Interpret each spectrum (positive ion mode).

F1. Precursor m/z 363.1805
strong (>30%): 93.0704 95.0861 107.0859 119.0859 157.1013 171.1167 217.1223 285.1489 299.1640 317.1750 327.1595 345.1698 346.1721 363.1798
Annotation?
C20H27O6+; most likely C20H26O6 as [M+H]+. No structure assigned. Estimated probability 0.92. It comes off at 7.7 min.
Peak assignments: m/z 93.0704 C7H9+; m/z 95.0861 C7H11+; m/z 107.0859 C8H11+; m/z 119.0859 C9H11+; m/z 157.1013 C12H13+; m/z 171.1167 C13H15+; m/z 217.1223 C14H17O2+; m/z 285.1489 C18H21O3+ (loss of C2H6O3); m/z 317.1750 C19H25O4+ (loss of CH2O2); m/z 327.1595 C20H23O4+ (loss of 2 H2O); m/z 345.1698 C20H25O5+ (loss of H2O); m/z 363.1798 C20H27O6+ precursor

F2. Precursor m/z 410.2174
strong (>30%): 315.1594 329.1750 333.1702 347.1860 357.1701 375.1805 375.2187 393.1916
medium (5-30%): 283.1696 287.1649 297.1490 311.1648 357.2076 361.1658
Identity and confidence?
C21H32NO7+; most likely C21H28O7 as [M+NH4]+. No structure assigned. Estimated probability 0.99. It comes off at 7.7 min.
Peak assignments: m/z 283.1696 C19H23O2+; m/z 287.1649 C18H23O3+; m/z 297.1490 C19H21O3+; m/z 311.1648 C20H23O3+ (loss of CH9NO4); m/z 315.1594 C19H23O4+ (loss of C2H9NO3); m/z 329.1750 C20H25O4+ (loss of CH7NO3); m/z 333.1702 C19H25O5+ (loss of C2H7NO2); m/z 347.1860 C20H27O5+ (loss of CH5NO2); m/z 357.1701 C21H25O5+ (loss of 2 H2O + NH3); m/z 361.1658 C20H25O6+ (loss of CH7NO); m/z 375.1805 C21H27O6+ (loss of H2O + NH3); m/z 393.1916 C21H29O7+ (loss of NH3)

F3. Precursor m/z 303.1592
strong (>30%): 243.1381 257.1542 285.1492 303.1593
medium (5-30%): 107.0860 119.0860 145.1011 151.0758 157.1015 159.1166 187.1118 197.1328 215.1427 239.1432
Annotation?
The ion is C18H23O4+. Estimated probability 1.00. It comes off at 7.7 min.
Peak assignments: m/z 107.0860 C8H11+; m/z 119.0860 C9H11+; m/z 151.0758 C9H11O2+; m/z 157.1015 C12H13+; m/z 159.1166 C12H15+; m/z 187.1118 C13H15O+; m/z 197.1328 C15H17+; m/z 239.1432 C17H19O+ (loss of CH2O2 + H2O); m/z 243.1381 C16H19O2+ (loss of C2H4O2); m/z 257.1542 C17H21O2+ (loss of CH2O2); m/z 285.1492 C18H21O3+ (loss of H2O); m/z 303.1593 C18H23O4+ precursor

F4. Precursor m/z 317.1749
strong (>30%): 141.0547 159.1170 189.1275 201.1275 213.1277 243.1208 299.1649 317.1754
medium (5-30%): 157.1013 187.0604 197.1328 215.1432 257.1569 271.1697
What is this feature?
The ion is C19H25O4+. Estimated probability 1.00. It comes off at 7.7 min.
Peak assignments: m/z 141.0547 C7H9O3+; m/z 157.1013 C12H13+; m/z 159.1170 C12H15+; m/z 189.1275 C13H17O+; m/z 197.1328 C15H17+; m/z 201.1275 C14H17O+; m/z 213.1277 C15H17O+; m/z 215.1432 C15H19O+; m/z 271.1697 C18H23O2+ (loss of CH2O2); m/z 299.1649 C19H23O3+ (loss of H2O); m/z 317.1754 C19H25O4+ precursor

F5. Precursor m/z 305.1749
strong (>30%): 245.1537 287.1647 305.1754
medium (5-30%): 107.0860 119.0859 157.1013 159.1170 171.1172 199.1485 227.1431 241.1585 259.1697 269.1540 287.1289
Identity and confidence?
The ion is C18H25O4+. Estimated probability 1.00. It comes off at 7.7 min.
Peak assignments: m/z 107.0860 C8H11+; m/z 119.0859 C9H11+; m/z 157.1013 C12H13+; m/z 159.1170 C12H15+; m/z 171.1172 C13H15+; m/z 199.1485 C15H19+; m/z 227.1431 C16H19O+ (loss of C2H6O3); m/z 245.1537 C16H21O2+ (loss of C2H4O2); m/z 259.1697 C17H23O2+ (loss of CH2O2); m/z 269.1540 C18H21O2+ (loss of 2 H2O); m/z 287.1647 C18H23O3+ (loss of H2O); m/z 305.1754 C18H25O4+ precursor

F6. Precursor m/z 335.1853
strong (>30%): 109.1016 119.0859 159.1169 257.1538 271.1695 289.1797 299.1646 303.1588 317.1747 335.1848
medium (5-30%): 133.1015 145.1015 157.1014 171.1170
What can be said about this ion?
The ion is C19H27O5+. Estimated probability 1.00. It comes off at 7.7 min.
Peak assignments: m/z 109.1016 C8H13+; m/z 119.0859 C9H11+; m/z 157.1014 C12H13+; m/z 159.1169 C12H15+; m/z 171.1170 C13H15+; m/z 257.1538 C17H21O2+ (loss of C2H6O3); m/z 271.1695 C18H23O2+ (loss of CH2O2 + H2O); m/z 299.1646 C19H23O3+ (loss of 2 H2O); m/z 317.1747 C19H25O4+ (loss of H2O); m/z 335.1848 C19H27O5+ precursor

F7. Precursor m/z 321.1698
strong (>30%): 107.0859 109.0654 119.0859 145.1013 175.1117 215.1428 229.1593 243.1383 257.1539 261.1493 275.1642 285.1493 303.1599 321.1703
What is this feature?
C18H25O5+; most likely C18H24O5 as [M+H]+. No structure assigned. Estimated probability 0.89. It comes off at 7.7 min.
Peak assignments: m/z 107.0859 C8H11+; m/z 109.0654 C7H9O+; m/z 119.0859 C9H11+; m/z 175.1117 C12H15O+; m/z 215.1428 C15H19O+; m/z 229.1593 C16H21O+ (loss of C2H4O4); m/z 243.1383 C16H19O2+ (loss of C2H6O3); m/z 257.1539 C17H21O2+ (loss of CH2O2 + H2O); m/z 261.1493 C16H21O3+ (loss of C2H4O2); m/z 275.1642 C17H23O3+ (loss of CH2O2); m/z 285.1493 C18H21O3+ (loss of 2 H2O); m/z 303.1599 C18H23O4+ (loss of H2O); m/z 321.1703 C18H25O5+ precursor

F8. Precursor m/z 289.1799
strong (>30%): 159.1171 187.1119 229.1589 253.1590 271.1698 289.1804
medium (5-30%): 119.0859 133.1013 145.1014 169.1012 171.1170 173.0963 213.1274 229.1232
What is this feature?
The ion is C18H25O3+. Estimated probability 1.00. It comes off at 7.7 min.
Peak assignments: m/z 119.0859 C9H11+; m/z 159.1171 C12H15+; m/z 169.1012 C13H13+; m/z 171.1170 C13H15+; m/z 173.0963 C12H13O+; m/z 187.1119 C13H15O+; m/z 213.1274 C15H17O+ (loss of C3H8O2); m/z 229.1232 C15H17O2+ (loss of C3H8O); m/z 229.1589 C16H21O+ (loss of C2H4O2); m/z 253.1590 C18H21O+ (loss of 2 H2O); m/z 271.1698 C18H23O2+ (loss of H2O); m/z 289.1804 C18H25O3+ precursor

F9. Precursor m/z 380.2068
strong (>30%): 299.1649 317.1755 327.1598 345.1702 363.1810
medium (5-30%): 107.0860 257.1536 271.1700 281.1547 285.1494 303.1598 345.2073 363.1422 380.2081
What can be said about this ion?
C20H30NO6+; most likely C20H26O6 as [M+NH4]+. No structure assigned. Estimated probability 0.99. It comes off at 7.8 min.
Peak assignments: m/z 107.0860 C8H11+; m/z 257.1536 C17H21O2+; m/z 271.1700 C18H23O2+; m/z 281.1547 C19H21O2+ (loss of CH9NO4); m/z 285.1494 C18H21O3+ (loss of C2H9NO3); m/z 299.1649 C19H23O3+ (loss of CH7NO3); m/z 303.1598 C18H23O4+ (loss of C2H7NO2); m/z 317.1755 C19H25O4+ (loss of CH5NO2); m/z 327.1598 C20H23O4+ (loss of 2 H2O + NH3); m/z 345.1702 C20H25O5+ (loss of H2O + NH3); m/z 363.1810 C20H27O6+ (loss of NH3); m/z 380.2081 C20H30NO6+ precursor

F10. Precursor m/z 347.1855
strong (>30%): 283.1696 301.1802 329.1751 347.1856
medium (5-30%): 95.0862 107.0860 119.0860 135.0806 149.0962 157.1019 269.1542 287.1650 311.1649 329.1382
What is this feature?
The ion is C20H27O5+. Estimated probability 1.00. It comes off at 7.8 min.
Peak assignments: m/z 95.0862 C7H11+; m/z 107.0860 C8H11+; m/z 119.0860 C9H11+; m/z 135.0806 C9H11O+; m/z 149.0962 C10H13O+; m/z 157.1019 C12H13+; m/z 269.1542 C18H21O2+ (loss of C2H6O3); m/z 283.1696 C19H23O2+ (loss of CH2O2 + H2O); m/z 287.1650 C18H23O3+ (loss of C2H4O2); m/z 301.1802 C19H25O3+ (loss of CH2O2); m/z 311.1649 C20H23O3+ (loss of 2 H2O); m/z 329.1751 C20H25O4+ (loss of H2O); m/z 347.1856 C20H27O5+ precursor

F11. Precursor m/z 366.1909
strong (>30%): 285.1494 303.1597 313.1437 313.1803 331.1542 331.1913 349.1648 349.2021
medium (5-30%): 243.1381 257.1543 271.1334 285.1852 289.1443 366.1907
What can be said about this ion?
C19H28NO6+; most likely C19H24O6 as [M+NH4]+. No structure assigned. Estimated probability 0.97. It comes off at 7.8 min.
Peak assignments: m/z 243.1381 C16H19O2+; m/z 257.1543 C17H21O2+; m/z 271.1334 C17H19O3+ (loss of C2H9NO3); m/z 285.1494 C18H21O3+ (loss of CH7NO3); m/z 289.1443 C17H21O4+ (loss of C2H7NO2); m/z 303.1597 C18H23O4+ (loss of CH5NO2); m/z 313.1437 C19H21O4+ (loss of 2 H2O + NH3); m/z 331.1542 C19H23O5+ (loss of H2O + NH3); m/z 349.1648 C19H25O6+ (loss of NH3); m/z 366.1907 C19H28NO6+ precursor

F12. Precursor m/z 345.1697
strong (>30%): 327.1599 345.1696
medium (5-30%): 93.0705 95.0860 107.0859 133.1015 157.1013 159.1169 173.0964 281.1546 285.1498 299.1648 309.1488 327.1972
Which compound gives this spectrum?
The ion is C20H25O5+. Estimated probability 1.00. It comes off at 7.8 min.
Peak assignments: m/z 93.0705 C7H9+; m/z 95.0860 C7H11+; m/z 107.0859 C8H11+; m/z 157.1013 C12H13+; m/z 159.1169 C12H15+; m/z 173.0964 C12H13O+; m/z 281.1546 C19H21O2+ (loss of CH2O2 + H2O); m/z 285.1498 C18H21O3+ (loss of C2H4O2); m/z 299.1648 C19H23O3+ (loss of CH2O2); m/z 309.1488 C20H21O3+ (loss of 2 H2O); m/z 327.1599 C20H23O4+ (loss of H2O); m/z 345.1696 C20H25O5+ precursor

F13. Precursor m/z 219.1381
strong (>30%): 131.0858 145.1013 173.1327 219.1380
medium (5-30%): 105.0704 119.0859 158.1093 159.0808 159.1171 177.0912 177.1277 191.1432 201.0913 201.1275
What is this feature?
The ion is C14H19O2+. Estimated probability 1.00. It comes off at 7.8 min.
Peak assignments: m/z 105.0704 C8H9+; m/z 119.0859 C9H11+; m/z 131.0858 C10H11+ (loss of C4H8O2); m/z 159.0808 C11H11O+ (loss of C3H8O); m/z 159.1171 C12H15+ (loss of C2H4O2); m/z 173.1327 C13H17+ (loss of CH2O2); m/z 177.0912 C11H13O2+ (loss of C3H6); m/z 177.1277 C12H17O+ (loss of C2H2O); m/z 191.1432 C13H19O+ (loss of CO); m/z 201.1275 C14H17O+ (loss of H2O); m/z 219.1380 C14H19O2+ precursor

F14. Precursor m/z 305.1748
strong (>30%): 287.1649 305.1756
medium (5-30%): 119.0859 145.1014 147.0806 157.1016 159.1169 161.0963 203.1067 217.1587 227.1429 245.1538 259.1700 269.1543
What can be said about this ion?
The ion is C18H25O4+. Estimated probability 1.00. It comes off at 7.8 min.
Peak assignments: m/z 119.0859 C9H11+; m/z 147.0806 C10H11O+; m/z 157.1016 C12H13+; m/z 159.1169 C12H15+; m/z 161.0963 C11H13O+; m/z 203.1067 C13H15O2+; m/z 217.1587 C15H21O+ (loss of C3H4O3); m/z 227.1429 C16H19O+ (loss of C2H6O3); m/z 245.1538 C16H21O2+ (loss of C2H4O2); m/z 259.1700 C17H23O2+ (loss of CH2O2); m/z 269.1543 C18H21O2+ (loss of 2 H2O); m/z 287.1649 C18H23O3+ (loss of H2O); m/z 305.1756 C18H25O4+ precursor

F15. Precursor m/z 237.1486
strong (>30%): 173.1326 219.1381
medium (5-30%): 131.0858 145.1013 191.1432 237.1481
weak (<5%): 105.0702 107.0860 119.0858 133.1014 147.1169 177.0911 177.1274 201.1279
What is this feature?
C14H21O3+; most likely C14H20O3 as [M+H]+. No structure assigned. Estimated probability 0.97. It comes off at 7.8 min.
Peak assignments: m/z 119.0858 C9H11+; m/z 131.0858 C10H11+; m/z 173.1326 C13H17+ (loss of CH2O2 + H2O); m/z 191.1432 C13H19O+ (loss of CH2O2); m/z 219.1381 C14H19O2+ (loss of H2O); m/z 237.1481 C14H21O3+ precursor

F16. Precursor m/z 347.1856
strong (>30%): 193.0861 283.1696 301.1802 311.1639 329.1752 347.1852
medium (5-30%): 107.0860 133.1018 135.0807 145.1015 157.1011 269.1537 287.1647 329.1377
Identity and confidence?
The ion is C20H27O5+. Estimated probability 0.99. It comes off at 7.9 min.
Peak assignments: m/z 107.0860 C8H11+; m/z 135.0807 C9H11O+; m/z 157.1011 C12H13+; m/z 193.0861 C11H13O3+; m/z 269.1537 C18H21O2+ (loss of C2H6O3); m/z 283.1696 C19H23O2+ (loss of CH2O2 + H2O); m/z 287.1647 C18H23O3+ (loss of C2H4O2); m/z 301.1802 C19H25O3+ (loss of CH2O2); m/z 329.1752 C20H25O4+ (loss of H2O); m/z 347.1852 C20H27O5+ precursor

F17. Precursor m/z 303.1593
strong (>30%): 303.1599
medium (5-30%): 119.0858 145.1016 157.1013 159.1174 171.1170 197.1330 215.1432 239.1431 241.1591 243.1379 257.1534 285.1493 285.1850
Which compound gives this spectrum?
The ion is C18H23O4+. Estimated probability 1.00. It comes off at 7.9 min.
Peak assignments: m/z 119.0858 C9H11+; m/z 157.1013 C12H13+; m/z 159.1174 C12H15+; m/z 171.1170 C13H15+; m/z 197.1330 C15H17+; m/z 215.1432 C15H19O+ (loss of C3H4O3); m/z 239.1431 C17H19O+ (loss of CH2O2 + H2O); m/z 241.1591 C17H21O+ (loss of CH2O3); m/z 243.1379 C16H19O2+ (loss of C2H4O2); m/z 285.1493 C18H21O3+ (loss of H2O); m/z 303.1599 C18H23O4+ precursor

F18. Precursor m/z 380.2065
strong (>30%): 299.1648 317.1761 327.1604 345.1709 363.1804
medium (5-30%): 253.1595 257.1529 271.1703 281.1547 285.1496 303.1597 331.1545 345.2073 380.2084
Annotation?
C20H30NO6+; most likely C20H26O6 as [M+NH4]+. No structure assigned. Estimated probability 0.98. It comes off at 7.9 min.
Peak assignments: m/z 253.1595 C18H21O+; m/z 271.1703 C18H23O2+; m/z 281.1547 C19H21O2+ (loss of CH9NO4); m/z 285.1496 C18H21O3+ (loss of C2H9NO3); m/z 299.1648 C19H23O3+ (loss of CH7NO3); m/z 303.1597 C18H23O4+ (loss of C2H7NO2); m/z 317.1761 C19H25O4+ (loss of CH5NO2); m/z 327.1604 C20H23O4+ (loss of 2 H2O + NH3); m/z 331.1545 C19H23O5+ (loss of CH7NO); m/z 345.1709 C20H25O5+ (loss of H2O + NH3); m/z 363.1804 C20H27O6+ (loss of NH3); m/z 380.2084 C20H30NO6+ precursor

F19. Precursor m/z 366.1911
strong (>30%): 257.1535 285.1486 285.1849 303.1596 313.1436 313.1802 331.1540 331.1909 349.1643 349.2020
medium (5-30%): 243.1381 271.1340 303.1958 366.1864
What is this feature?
C19H28NO6+; most likely C19H24O6 as [M+NH4]+. No structure assigned. Estimated probability 0.96. It comes off at 7.9 min.
Peak assignments: m/z 243.1381 C16H19O2+; m/z 271.1340 C17H19O3+ (loss of C2H9NO3); m/z 285.1486 C18H21O3+ (loss of CH7NO3); m/z 303.1596 C18H23O4+ (loss of CH5NO2); m/z 313.1436 C19H21O4+ (loss of 2 H2O + NH3); m/z 331.1540 C19H23O5+ (loss of H2O + NH3)

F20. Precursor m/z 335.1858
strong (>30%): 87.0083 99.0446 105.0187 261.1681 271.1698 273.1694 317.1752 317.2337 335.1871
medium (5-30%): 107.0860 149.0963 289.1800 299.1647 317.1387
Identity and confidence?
Tentative composition C19H27O5+. Estimated probability 0.84. It comes off at 7.9 min.
Peak assignments: m/z 87.0083 C3H3O3+; m/z 99.0446 C5H7O2+; m/z 105.0187 C3H5O4+; m/z 107.0860 C8H11+; m/z 149.0963 C10H13O+; m/z 271.1698 C18H23O2+ (loss of CH2O2 + H2O); m/z 289.1800 C18H25O3+ (loss of CH2O2); m/z 299.1647 C19H23O3+ (loss of 2 H2O); m/z 317.1752 C19H25O4+ (loss of H2O); m/z 335.1871 C19H27O5+ precursor

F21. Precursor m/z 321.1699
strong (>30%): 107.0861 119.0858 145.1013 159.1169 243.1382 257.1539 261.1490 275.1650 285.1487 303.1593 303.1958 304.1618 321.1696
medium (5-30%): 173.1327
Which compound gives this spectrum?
C18H25O5+; most likely C18H24O5 as [M+H]+. No structure assigned. Estimated probability 0.90. It comes off at 7.9 min.
Peak assignments: m/z 107.0861 C8H11+; m/z 119.0858 C9H11+; m/z 159.1169 C12H15+; m/z 173.1327 C13H17+; m/z 243.1382 C16H19O2+ (loss of C2H6O3); m/z 257.1539 C17H21O2+ (loss of CH2O2 + H2O); m/z 261.1490 C16H21O3+ (loss of C2H4O2); m/z 275.1650 C17H23O3+ (loss of CH2O2); m/z 285.1487 C18H21O3+ (loss of 2 H2O); m/z 303.1593 C18H23O4+ (loss of H2O); m/z 321.1696 C18H25O5+ precursor

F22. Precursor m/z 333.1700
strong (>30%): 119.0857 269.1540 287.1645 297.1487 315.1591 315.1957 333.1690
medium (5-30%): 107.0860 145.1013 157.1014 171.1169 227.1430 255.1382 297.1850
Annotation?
The ion is C19H25O5+. Estimated probability 1.00. It comes off at 7.9 min.
Peak assignments: m/z 107.0860 C8H11+; m/z 119.0857 C9H11+; m/z 157.1014 C12H13+; m/z 171.1169 C13H15+; m/z 227.1430 C16H19O+; m/z 255.1382 C17H19O2+ (loss of C2H6O3); m/z 269.1540 C18H21O2+ (loss of CH2O2 + H2O); m/z 287.1645 C18H23O3+ (loss of CH2O2); m/z 297.1487 C19H21O3+ (loss of 2 H2O); m/z 315.1591 C19H23O4+ (loss of H2O); m/z 333.1690 C19H25O5+ precursor

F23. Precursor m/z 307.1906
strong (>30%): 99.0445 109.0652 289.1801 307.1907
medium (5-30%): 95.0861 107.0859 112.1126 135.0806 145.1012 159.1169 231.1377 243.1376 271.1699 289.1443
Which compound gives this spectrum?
The ion is C18H27O4+. Estimated probability 1.00. It comes off at 7.9 min.
Peak assignments: m/z 95.0861 C7H11+; m/z 99.0445 C5H7O2+; m/z 107.0859 C8H11+; m/z 109.0652 C7H9O+; m/z 135.0806 C9H11O+; m/z 159.1169 C12H15+; m/z 271.1699 C18H23O2+ (loss of 2 H2O); m/z 289.1801 C18H25O3+ (loss of H2O); m/z 307.1907 C18H27O4+ precursor

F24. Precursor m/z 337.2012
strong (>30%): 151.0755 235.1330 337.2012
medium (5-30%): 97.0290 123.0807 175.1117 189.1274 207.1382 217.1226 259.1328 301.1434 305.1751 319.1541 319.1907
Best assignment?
The ion is C19H29O5+. Estimated probability 1.00. It comes off at 7.9 min.
Peak assignments: m/z 97.0290 C5H5O2+; m/z 123.0807 C8H11O+; m/z 151.0755 C9H11O2+; m/z 175.1117 C12H15O+; m/z 189.1274 C13H17O+; m/z 207.1382 C13H19O2+; m/z 217.1226 C14H17O2+; m/z 235.1330 C14H19O3+; m/z 259.1328 C16H19O3+ (loss of C3H10O2); m/z 305.1751 C18H25O4+ (loss of CH4O); m/z 319.1907 C19H27O4+ (loss of H2O); m/z 337.2012 C19H29O5+ precursor

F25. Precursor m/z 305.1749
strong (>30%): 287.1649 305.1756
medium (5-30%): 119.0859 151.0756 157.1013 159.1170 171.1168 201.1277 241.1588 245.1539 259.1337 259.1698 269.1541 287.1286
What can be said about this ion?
The ion is C18H25O4+. Estimated probability 1.00. It comes off at 7.9 min.
Peak assignments: m/z 119.0859 C9H11+; m/z 151.0756 C9H11O2+; m/z 157.1013 C12H13+; m/z 159.1170 C12H15+; m/z 171.1168 C13H15+; m/z 201.1277 C14H17O+; m/z 241.1588 C17H21O+ (loss of CH2O2 + H2O); m/z 245.1539 C16H21O2+ (loss of C2H4O2); m/z 259.1337 C16H19O3+ (loss of C2H6O); m/z 259.1698 C17H23O2+ (loss of CH2O2); m/z 269.1541 C18H21O2+ (loss of 2 H2O); m/z 287.1649 C18H23O3+ (loss of H2O); m/z 305.1756 C18H25O4+ precursor

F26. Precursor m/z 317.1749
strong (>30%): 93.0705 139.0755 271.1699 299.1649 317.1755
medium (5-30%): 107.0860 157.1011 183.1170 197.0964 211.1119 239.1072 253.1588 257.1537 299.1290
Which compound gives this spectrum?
The ion is C19H25O4+. Estimated probability 1.00. It comes off at 7.9 min.
Peak assignments: m/z 93.0705 C7H9+; m/z 107.0860 C8H11+; m/z 139.0755 C8H11O2+; m/z 157.1011 C12H13+; m/z 183.1170 C14H15+; m/z 197.0964 C14H13O+; m/z 211.1119 C15H15O+; m/z 239.1072 C16H15O2+ (loss of C3H10O2); m/z 253.1588 C18H21O+ (loss of CH2O2 + H2O); m/z 257.1537 C17H21O2+ (loss of C2H4O2); m/z 271.1699 C18H23O2+ (loss of CH2O2); m/z 299.1649 C19H23O3+ (loss of H2O); m/z 317.1755 C19H25O4+ precursor

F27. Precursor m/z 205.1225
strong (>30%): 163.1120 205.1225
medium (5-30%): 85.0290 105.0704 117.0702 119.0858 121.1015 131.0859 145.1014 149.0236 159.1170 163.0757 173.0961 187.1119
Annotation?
The ion is C13H17O2+. Estimated probability 1.00. It comes off at 7.9 min.
Peak assignments: m/z 85.0290 C4H5O2+; m/z 105.0704 C8H9+; m/z 117.0702 C9H9+ (loss of C4H8O2); m/z 119.0858 C9H11+ (loss of C4H6O2); m/z 121.1015 C9H13+ (loss of C4H4O2); m/z 131.0859 C10H11+ (loss of C3H6O2); m/z 159.1170 C12H15+ (loss of CH2O2); m/z 163.0757 C10H11O2+ (loss of C3H6); m/z 163.1120 C11H15O+ (loss of C2H2O); m/z 173.0961 C12H13O+ (loss of CH4O); m/z 187.1119 C13H15O+ (loss of H2O); m/z 205.1225 C13H17O2+ precursor

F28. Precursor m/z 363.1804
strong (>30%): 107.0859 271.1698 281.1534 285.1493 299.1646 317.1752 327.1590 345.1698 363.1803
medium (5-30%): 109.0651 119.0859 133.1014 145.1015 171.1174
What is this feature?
The ion is C20H27O6+. Estimated probability 1.00. It comes off at 7.9 min.
Peak assignments: m/z 107.0859 C8H11+; m/z 109.0651 C7H9O+; m/z 119.0859 C9H11+; m/z 171.1174 C13H15+; m/z 271.1698 C18H23O2+ (loss of C2H4O4); m/z 285.1493 C18H21O3+ (loss of C2H6O3); m/z 299.1646 C19H23O3+ (loss of CH2O2 + H2O); m/z 317.1752 C19H25O4+ (loss of CH2O2); m/z 327.1590 C20H23O4+ (loss of 2 H2O); m/z 345.1698 C20H25O5+ (loss of H2O); m/z 363.1803 C20H27O6+ precursor

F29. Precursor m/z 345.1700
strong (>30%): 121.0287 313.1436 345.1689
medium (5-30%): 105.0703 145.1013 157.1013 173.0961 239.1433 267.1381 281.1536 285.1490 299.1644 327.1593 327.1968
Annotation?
The ion is C20H25O5+. Estimated probability 1.00. It comes off at 8.0 min.
Peak assignments: m/z 105.0703 C8H9+; m/z 121.0287 C7H5O2+; m/z 157.1013 C12H13+; m/z 173.0961 C12H13O+; m/z 239.1433 C17H19O+; m/z 267.1381 C18H19O2+ (loss of C2H6O3); m/z 281.1536 C19H21O2+ (loss of CH2O2 + H2O); m/z 285.1490 C18H21O3+ (loss of C2H4O2); m/z 299.1644 C19H23O3+ (loss of CH2O2); m/z 313.1436 C19H21O4+ (loss of CH4O); m/z 327.1593 C20H23O4+ (loss of H2O); m/z 345.1689 C20H25O5+ precursor

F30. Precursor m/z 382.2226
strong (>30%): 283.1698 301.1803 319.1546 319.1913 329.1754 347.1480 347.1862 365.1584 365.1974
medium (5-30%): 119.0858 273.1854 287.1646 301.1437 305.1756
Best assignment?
C20H32NO6+; most likely C20H28O6 as [M+NH4]+. No structure assigned. Estimated probability 0.98. It comes off at 8.0 min.
Peak assignments: m/z 119.0858 C9H11+; m/z 273.1854 C18H25O2+; m/z 283.1698 C19H23O2+ (loss of CH9NO4); m/z 287.1646 C18H23O3+ (loss of C2H9NO3); m/z 301.1437 C18H21O4+ (loss of C2H11NO2); m/z 301.1803 C19H25O3+ (loss of CH7NO3); m/z 305.1756 C18H25O4+ (loss of C2H7NO2); m/z 319.1546 C18H23O5+ (loss of C2H9NO); m/z 319.1913 C19H27O4+ (loss of CH5NO2); m/z 329.1754 C20H25O4+ (loss of 2 H2O + NH3); m/z 347.1862 C20H27O5+ (loss of H2O + NH3); m/z 365.1974 C20H29O6+ (loss of NH3)

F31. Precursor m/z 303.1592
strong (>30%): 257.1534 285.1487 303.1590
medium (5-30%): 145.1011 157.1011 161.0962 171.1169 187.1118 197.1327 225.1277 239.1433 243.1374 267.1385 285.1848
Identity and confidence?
The ion is C18H23O4+. Estimated probability 1.00. It comes off at 8.0 min.
Peak assignments: m/z 157.1011 C12H13+; m/z 161.0962 C11H13O+; m/z 171.1169 C13H15+; m/z 187.1118 C13H15O+; m/z 197.1327 C15H17+; m/z 225.1277 C16H17O+ (loss of C2H6O3); m/z 239.1433 C17H19O+ (loss of CH2O2 + H2O); m/z 267.1385 C18H19O2+ (loss of 2 H2O); m/z 285.1487 C18H21O3+ (loss of H2O); m/z 303.1590 C18H23O4+ precursor

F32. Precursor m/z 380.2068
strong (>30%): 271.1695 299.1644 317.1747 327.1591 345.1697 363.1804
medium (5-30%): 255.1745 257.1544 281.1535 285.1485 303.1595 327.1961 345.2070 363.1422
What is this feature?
C20H30NO6+; most likely C20H26O6 as [M+NH4]+. No structure assigned. Estimated probability 0.97. It comes off at 8.0 min.
Peak assignments: m/z 255.1745 C18H23O+; m/z 257.1544 C17H21O2+; m/z 271.1695 C18H23O2+; m/z 285.1485 C18H21O3+ (loss of C2H9NO3); m/z 299.1644 C19H23O3+ (loss of CH7NO3); m/z 303.1595 C18H23O4+ (loss of C2H7NO2); m/z 317.1747 C19H25O4+ (loss of CH5NO2); m/z 327.1591 C20H23O4+ (loss of 2 H2O + NH3); m/z 345.1697 C20H25O5+ (loss of H2O + NH3); m/z 363.1804 C20H27O6+ (loss of NH3)

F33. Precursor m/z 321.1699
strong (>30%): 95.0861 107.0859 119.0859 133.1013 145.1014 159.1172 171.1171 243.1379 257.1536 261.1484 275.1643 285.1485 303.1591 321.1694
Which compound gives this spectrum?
C18H25O5+; most likely C18H24O5 as [M+H]+. No structure assigned. Estimated probability 0.90. It comes off at 8.0 min.
Peak assignments: m/z 95.0861 C7H11+; m/z 107.0859 C8H11+; m/z 119.0859 C9H11+; m/z 159.1172 C12H15+; m/z 171.1171 C13H15+; m/z 243.1379 C16H19O2+ (loss of C2H6O3); m/z 257.1536 C17H21O2+ (loss of CH2O2 + H2O); m/z 275.1643 C17H23O3+ (loss of CH2O2); m/z 285.1485 C18H21O3+ (loss of 2 H2O); m/z 303.1591 C18H23O4+ (loss of H2O); m/z 321.1694 C18H25O5+ precursor

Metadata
Source given for the study: environmental samples
Acquired on: Q Exactive
Preparation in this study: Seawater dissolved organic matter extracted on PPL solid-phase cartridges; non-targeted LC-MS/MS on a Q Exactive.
Sample: extract: PPL solid-phase extraction; setting: California Current Ecosystem, summer 2019; material: seawater dissolved organic matter, PPL extract
Dataset: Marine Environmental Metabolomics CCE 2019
